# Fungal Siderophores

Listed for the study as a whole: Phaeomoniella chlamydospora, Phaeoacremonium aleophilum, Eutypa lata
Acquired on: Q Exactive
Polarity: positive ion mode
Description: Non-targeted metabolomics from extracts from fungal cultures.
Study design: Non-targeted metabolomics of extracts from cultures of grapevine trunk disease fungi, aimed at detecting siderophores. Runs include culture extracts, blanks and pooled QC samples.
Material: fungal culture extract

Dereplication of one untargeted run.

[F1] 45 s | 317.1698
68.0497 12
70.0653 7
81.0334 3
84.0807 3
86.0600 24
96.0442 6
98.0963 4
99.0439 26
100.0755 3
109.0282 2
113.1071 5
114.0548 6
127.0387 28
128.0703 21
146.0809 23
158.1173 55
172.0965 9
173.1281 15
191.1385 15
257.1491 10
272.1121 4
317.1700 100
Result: C14H25N2O6+; most likely C14H24N2O6 as [M+H]+. No structure assigned.
Peak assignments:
317.1700 precursor
272.1121 C12H18NO6+ loss of C2H7N
257.1491 C12H21N2O4+ loss of C2H4O2
191.1385 C8H19N2O3+
173.1281 C8H17N2O2+
172.0965 C8H14NO3+
158.1173 C8H16NO2+
146.0809 C6H12NO3+
128.0703 C6H10NO2+
127.0387 C6H7O3+
114.0548 C5H8NO2+
113.1071 C6H13N2+
109.0282 C6H5O2+
100.0755 C5H10NO+
99.0439 C5H7O2+
98.0963 C6H12N+
96.0442 C5H6NO+
86.0600 C4H8NO+
84.0807 C5H10N+
81.0334 C5H5O+
70.0653 C4H8N+
68.0497 C4H6N+

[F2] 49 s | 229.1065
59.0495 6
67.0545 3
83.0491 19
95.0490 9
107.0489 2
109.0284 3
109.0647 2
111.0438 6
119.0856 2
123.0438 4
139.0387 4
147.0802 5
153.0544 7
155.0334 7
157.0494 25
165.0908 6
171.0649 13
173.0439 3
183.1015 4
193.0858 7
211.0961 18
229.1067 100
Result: C11H17O5+; most likely C11H16O5 as [M+H]+. No structure assigned.
Peak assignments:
229.1067 precursor
211.0961 C11H15O4+ loss of H2O
193.0858 C11H13O3+ loss of 2 H2O
183.1015 C10H15O3+ loss of CH2O2
173.0439 C7H9O5+ loss of C4H8
171.0649 C8H11O4+ loss of C3H6O
165.0908 C10H13O2+ loss of CH2O2 + H2O
157.0494 C7H9O4+ loss of C4H8O
155.0334 C7H7O4+ loss of C4H10O
153.0544 C8H9O3+ loss of C3H8O2
147.0802 C10H11O+ loss of CH6O4
139.0387 C7H7O3+ loss of C4H10O2
123.0438 C7H7O2+
119.0856 C9H11+
111.0438 C6H7O2+
109.0647 C7H9O+
109.0284 C6H5O2+
107.0489 C7H7O+
95.0490 C6H7O+
83.0491 C5H7O+
67.0545 C5H7+
59.0495 C3H7O+

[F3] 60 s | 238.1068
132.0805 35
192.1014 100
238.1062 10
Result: C12H16NO4+; most likely C12H15NO4 as [M+H]+. No structure assigned.
Ranked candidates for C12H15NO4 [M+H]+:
2-(2-carboxyethylamino)-3-phenylpropanoic acid, O=C(O)CCNC(Cc1ccccc1)C(=O)O (in silico) (0.22)
none of these (0.78)
Peak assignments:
238.1062 precursor
192.1014 C11H14NO2+ loss of CH2O2
132.0805 C9H10N+

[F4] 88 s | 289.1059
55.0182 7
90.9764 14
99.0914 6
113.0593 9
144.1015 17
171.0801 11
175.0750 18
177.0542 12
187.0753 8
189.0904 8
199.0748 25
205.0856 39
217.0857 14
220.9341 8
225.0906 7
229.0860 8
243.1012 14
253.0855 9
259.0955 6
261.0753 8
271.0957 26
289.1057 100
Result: Composition C16H17O5+; not identified further.
Peak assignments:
289.1057 precursor
271.0957 C16H15O4+ loss of H2O
261.0753 C14H13O5+ loss of C2H4
259.0955 C15H15O4+ loss of CH2O
253.0855 C16H13O3+ loss of 2 H2O
243.1012 C15H15O3+ loss of CH2O2
229.0860 C14H13O3+ loss of C2H4O2
225.0906 C15H13O2+ loss of CH2O2 + H2O
217.0857 C13H13O3+ loss of C3H4O2
205.0856 C12H13O3+ loss of C4H4O2
199.0748 C13H11O2+ loss of C3H6O3
189.0904 C12H13O2+
187.0753 C12H11O2+
177.0542 C10H9O3+
175.0750 C11H11O2+
171.0801 C12H11O+
113.0593 C6H9O2+
55.0182 C3H3O+

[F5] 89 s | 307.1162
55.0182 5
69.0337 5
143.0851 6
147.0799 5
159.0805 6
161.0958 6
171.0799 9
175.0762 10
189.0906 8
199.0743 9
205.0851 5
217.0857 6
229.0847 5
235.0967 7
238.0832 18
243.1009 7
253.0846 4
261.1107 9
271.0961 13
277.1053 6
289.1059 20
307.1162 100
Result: Composition C16H19O6+; not identified further.
Peak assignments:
307.1162 precursor
289.1059 C16H17O5+ loss of H2O
271.0961 C16H15O4+ loss of 2 H2O
261.1107 C15H17O4+ loss of CH2O2
253.0846 C16H13O3+ loss of 3 H2O
243.1009 C15H15O3+ loss of CH2O2 + H2O
238.0832 C12H14O5+•
235.0967 C13H15O4+ loss of C3H4O2
229.0847 C14H13O3+ loss of C2H6O3
217.0857 C13H13O3+ loss of C3H6O3
205.0851 C12H13O3+
199.0743 C13H11O2+
189.0906 C12H13O2+
171.0799 C12H11O+
161.0958 C11H13O+
159.0805 C11H11O+
147.0799 C10H11O+
143.0851 C11H11+
69.0337 C4H5O+
55.0182 C3H3O+

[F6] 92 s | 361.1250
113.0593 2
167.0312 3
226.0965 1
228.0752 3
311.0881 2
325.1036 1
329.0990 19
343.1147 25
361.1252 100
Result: C17H22NaO7+; most likely C17H22O7 as [M+Na]+. No structure assigned.
Peak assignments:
361.1252 precursor
343.1147 C17H20NaO6+ loss of H2O
329.0990 C16H18NaO6+ loss of CH4O
228.0752 C12H13NaO3+•
167.0312 C6H8NaO4+
113.0593 C6H9O2+

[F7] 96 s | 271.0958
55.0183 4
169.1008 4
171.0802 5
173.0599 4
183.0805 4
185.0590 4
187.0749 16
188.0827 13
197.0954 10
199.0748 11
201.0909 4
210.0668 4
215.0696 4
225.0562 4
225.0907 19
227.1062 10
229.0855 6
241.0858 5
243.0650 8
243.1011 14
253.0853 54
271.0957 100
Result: Composition C16H15O4+; not identified further.
Peak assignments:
271.0957 precursor
253.0853 C16H13O3+ loss of H2O
243.1011 C15H15O3+ loss of CO
243.0650 C14H11O4+ loss of C2H4
241.0858 C15H13O3+ loss of CH2O
229.0855 C14H13O3+ loss of C2H2O
227.1062 C15H15O2+ loss of CO2
225.0907 C15H13O2+ loss of CH2O2
215.0696 C13H11O3+ loss of C3H4O
201.0909 C13H13O2+ loss of C3H2O2
199.0748 C13H11O2+ loss of C3H4O2
197.0954 C14H13O+ loss of C2H2O3
188.0827 C12H12O2+•
187.0749 C12H11O2+ loss of C4H4O2
185.0590 C12H9O2+ loss of C4H6O2
183.0805 C13H11O+ loss of C3H4O3
173.0599 C11H9O2+ loss of C5H6O2
171.0802 C12H11O+
169.1008 C13H13+
55.0183 C3H3O+

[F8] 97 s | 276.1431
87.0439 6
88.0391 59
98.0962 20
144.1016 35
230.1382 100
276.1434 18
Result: C12H22NO6+; most likely C12H21NO6 as [M+H]+. No structure assigned. Likely class: Carboxylic acids and derivatives.
Peak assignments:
276.1434 precursor
230.1382 C11H20NO4+ loss of CH2O2
144.1016 C7H14NO2+
98.0962 C6H12N+
88.0391 C3H6NO2+
87.0439 C4H7O2+

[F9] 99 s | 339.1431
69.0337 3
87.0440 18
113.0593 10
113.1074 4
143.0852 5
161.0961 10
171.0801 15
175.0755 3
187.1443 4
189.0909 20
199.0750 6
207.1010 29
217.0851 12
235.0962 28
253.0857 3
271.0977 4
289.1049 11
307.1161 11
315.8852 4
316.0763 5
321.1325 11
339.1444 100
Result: Composition C17H23O7+; not identified further.
Peak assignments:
339.1444 precursor
321.1325 C17H21O6+ loss of H2O
307.1161 C16H19O6+ loss of CH4O
253.0857 C16H13O3+ loss of CH10O4
235.0962 C13H15O4+
217.0851 C13H13O3+
207.1010 C12H15O3+
189.0909 C12H13O2+
175.0755 C11H11O2+
171.0801 C12H11O+
161.0961 C11H13O+
143.0852 C11H11+
113.0593 C6H9O2+
87.0440 C4H7O2+
69.0337 C4H5O+

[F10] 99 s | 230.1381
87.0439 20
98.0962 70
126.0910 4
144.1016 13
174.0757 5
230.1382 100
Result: Composition C11H20NO4+; not identified further. Likely class: Carboxylic acids and derivatives. Possibly an in-source product of F8.
Peak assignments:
230.1382 precursor
174.0757 C7H12NO4+ loss of C4H8
144.1016 C7H14NO2+ loss of C4H6O2
126.0910 C7H12NO+
98.0962 C6H12N+
87.0439 C4H7O2+

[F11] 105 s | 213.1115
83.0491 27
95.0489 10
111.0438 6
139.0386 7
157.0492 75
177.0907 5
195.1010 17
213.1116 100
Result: Composition C11H17O4+; not identified further.
Peak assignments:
213.1116 precursor
195.1010 C11H15O3+ loss of H2O
177.0907 C11H13O2+ loss of 2 H2O
157.0492 C7H9O4+ loss of C4H8
139.0386 C7H7O3+ loss of C4H10O
111.0438 C6H7O2+
95.0489 C6H7O+
83.0491 C5H7O+

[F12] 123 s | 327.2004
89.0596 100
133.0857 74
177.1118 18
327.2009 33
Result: Composition C14H31O8+; not identified further. Likely class: Organooxygen compounds.
Peak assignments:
327.2009 precursor
177.1118 C8H17O4+
133.0857 C6H13O3+
89.0596 C4H9O2+

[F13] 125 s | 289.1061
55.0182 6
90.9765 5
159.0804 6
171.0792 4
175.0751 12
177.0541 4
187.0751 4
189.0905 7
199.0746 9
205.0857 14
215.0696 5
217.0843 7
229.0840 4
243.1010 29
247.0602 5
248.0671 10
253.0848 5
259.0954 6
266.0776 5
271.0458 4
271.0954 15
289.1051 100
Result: Composition C16H17O5+; not identified further.
Peak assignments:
289.1051 precursor
271.0954 C16H15O4+ loss of H2O
259.0954 C15H15O4+ loss of CH2O
253.0848 C16H13O3+ loss of 2 H2O
248.0671 C13H12O5+•
247.0602 C13H11O5+ loss of C3H6
243.1010 C15H15O3+ loss of CH2O2
215.0696 C13H11O3+ loss of C3H6O2
205.0857 C12H13O3+ loss of C4H4O2
199.0746 C13H11O2+ loss of C3H6O3
189.0905 C12H13O2+
187.0751 C12H11O2+
177.0541 C10H9O3+
175.0751 C11H11O2+
171.0792 C12H11O+
159.0804 C11H11O+
55.0182 C3H3O+

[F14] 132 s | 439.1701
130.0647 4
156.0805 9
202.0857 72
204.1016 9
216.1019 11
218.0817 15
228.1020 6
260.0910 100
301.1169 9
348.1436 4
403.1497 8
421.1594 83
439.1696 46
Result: Tentative composition C20H27N2O9+.
Peak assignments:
439.1696 precursor
421.1594 C20H25N2O8+ loss of H2O
403.1497 C20H23N2O7+ loss of 2 H2O
348.1436 C18H22NO6+ loss of C2H5NO3
301.1169 C16H17N2O4+
260.0910 C14H14NO4+
228.1020 C14H14NO2+
218.0817 C12H12NO3+
216.1019 C13H14NO2+
204.1016 C12H14NO2+
202.0857 C12H12NO2+
156.0805 C11H10N+
130.0647 C9H8N+

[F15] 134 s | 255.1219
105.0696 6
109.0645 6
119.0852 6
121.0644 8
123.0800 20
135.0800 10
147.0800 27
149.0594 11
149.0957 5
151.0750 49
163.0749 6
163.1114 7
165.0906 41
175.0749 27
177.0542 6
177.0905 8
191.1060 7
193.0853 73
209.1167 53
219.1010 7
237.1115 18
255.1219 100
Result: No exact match. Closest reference: 7,8-dihydroxy-3,5,7-trimethyl-8,8a-dihydro-1H-isochromen-6(7H)-one, CC1=CC2=C(C)C(=O)C(C)(O)C(O)C2CO1 ([M+H]+ 225.1121), shifted by +30.0106 (+CH2O). That gives C13H18O5 ([M+H]+). The link is tentative.
Peak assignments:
255.1219 precursor
237.1115 C13H17O4+ loss of H2O
219.1010 C13H15O3+ loss of 2 H2O
209.1167 C12H17O3+ loss of CH2O2
193.0853 C11H13O3+ loss of C2H6O2
191.1060 C12H15O2+ loss of CH2O2 + H2O
177.0905 C11H13O2+ loss of C2H6O3
175.0749 C11H11O2+ loss of C2H8O3
165.0906 C10H13O2+ loss of C3H6O3
163.1114 C11H15O+ loss of C2H4O4
163.0749 C10H11O2+ loss of C3H8O3
151.0750 C9H11O2+
149.0957 C10H13O+
149.0594 C9H9O2+
147.0800 C10H11O+
135.0800 C9H11O+
123.0800 C8H11O+
121.0644 C8H9O+
119.0852 C9H11+
109.0645 C7H9O+
105.0696 C8H9+

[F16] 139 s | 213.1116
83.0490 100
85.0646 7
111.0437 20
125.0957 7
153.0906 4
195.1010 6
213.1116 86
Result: C11H17O4+; most likely C11H16O4 as [M+H]+. No structure assigned.
Ranked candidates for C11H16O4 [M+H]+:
CC(C)=CC(=O)C1CC(O)C2OC2C1O (0.24)
none of these (0.76)
Peak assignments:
213.1116 precursor
195.1010 C11H15O3+ loss of H2O
153.0906 C9H13O2+ loss of C2H4O2
125.0957 C8H13O+ loss of C3H4O3
111.0437 C6H7O2+
85.0646 C5H9O+
83.0490 C5H7O+

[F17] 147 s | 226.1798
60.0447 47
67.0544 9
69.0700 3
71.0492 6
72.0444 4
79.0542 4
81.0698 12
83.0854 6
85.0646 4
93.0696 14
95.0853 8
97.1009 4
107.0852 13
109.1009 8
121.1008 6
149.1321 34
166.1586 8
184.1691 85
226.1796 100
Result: Composition C13H24NO2+; not identified further.
Peak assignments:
226.1796 precursor
184.1691 C11H22NO+ loss of C2H2O
166.1586 C11H20N+ loss of C2H4O2
149.1321 C11H17+ loss of C2H7NO2
121.1008 C9H13+
109.1009 C8H13+
107.0852 C8H11+
97.1009 C7H13+
95.0853 C7H11+
93.0696 C7H9+
85.0646 C5H9O+
83.0854 C6H11+
81.0698 C6H9+
79.0542 C6H7+
72.0444 C3H6NO+
71.0492 C4H7O+
69.0700 C5H9+
67.0544 C5H7+
60.0447 C2H6NO+

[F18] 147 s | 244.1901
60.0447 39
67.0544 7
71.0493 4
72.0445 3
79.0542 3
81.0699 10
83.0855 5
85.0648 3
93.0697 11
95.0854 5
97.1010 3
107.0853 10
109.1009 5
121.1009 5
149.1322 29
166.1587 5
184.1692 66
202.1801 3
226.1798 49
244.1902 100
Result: Composition C13H26NO3+; not identified further.
Peak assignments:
244.1902 precursor
226.1798 C13H24NO2+ loss of H2O
202.1801 C11H24NO2+ loss of C2H2O
184.1692 C11H22NO+ loss of C2H4O2
166.1587 C11H20N+ loss of C2H6O3
149.1322 C11H17+ loss of C2H9NO3
121.1009 C9H13+
109.1009 C8H13+
107.0853 C8H11+
97.1010 C7H13+
95.0854 C7H11+
93.0697 C7H9+
85.0648 C5H9O+
83.0855 C6H11+
81.0699 C6H9+
79.0542 C6H7+
72.0445 C3H6NO+
71.0493 C4H7O+
67.0544 C5H7+
60.0447 C2H6NO+

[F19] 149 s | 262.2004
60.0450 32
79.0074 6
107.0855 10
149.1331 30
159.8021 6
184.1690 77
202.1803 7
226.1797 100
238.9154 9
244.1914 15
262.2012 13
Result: C13H28NO4+; most likely C13H27NO4 as [M+H]+. No structure assigned.
Peak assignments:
262.2012 precursor
226.1797 C13H24NO2+ loss of 2 H2O
202.1803 C11H24NO2+ loss of C2H4O2
184.1690 C11H22NO+ loss of C2H6O3
149.1331 C11H17+
107.0855 C8H11+
60.0450 C2H6NO+

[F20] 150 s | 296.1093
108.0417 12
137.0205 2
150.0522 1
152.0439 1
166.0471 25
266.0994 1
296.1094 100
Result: Composition C12H19NNaO6+; not identified further. Another ion of the same compound would help confirm this.
Peak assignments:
296.1094 precursor
266.0994 C11H17NNaO5+ loss of CH2O
166.0471 C6H9NNaO3+
150.0522 C6H9NNaO2+
137.0205 C5H6NaO3+
108.0417 C4H7NNaO+
